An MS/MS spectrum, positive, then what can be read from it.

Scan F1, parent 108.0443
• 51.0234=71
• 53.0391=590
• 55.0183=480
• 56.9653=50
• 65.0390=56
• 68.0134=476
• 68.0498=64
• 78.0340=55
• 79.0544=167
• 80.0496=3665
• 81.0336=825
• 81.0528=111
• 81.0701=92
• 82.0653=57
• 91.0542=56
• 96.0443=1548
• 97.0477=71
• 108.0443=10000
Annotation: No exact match. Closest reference: 3-hydroxybenzyl alcohol, OCc1cccc(O)c1 ([M+H-H2O]+ 107.0491), shifted by +0.9952 (+N -CH). Ion formula C6H6NO+. The formula is firmer than the structure. tR 20 s.

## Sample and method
Source: Homo sapiens
Instrument: Q Exactive
Sample: material: saliva; time: 19:00 h; extract: 80% methanol
Data set: SEED - Saliva Dataset
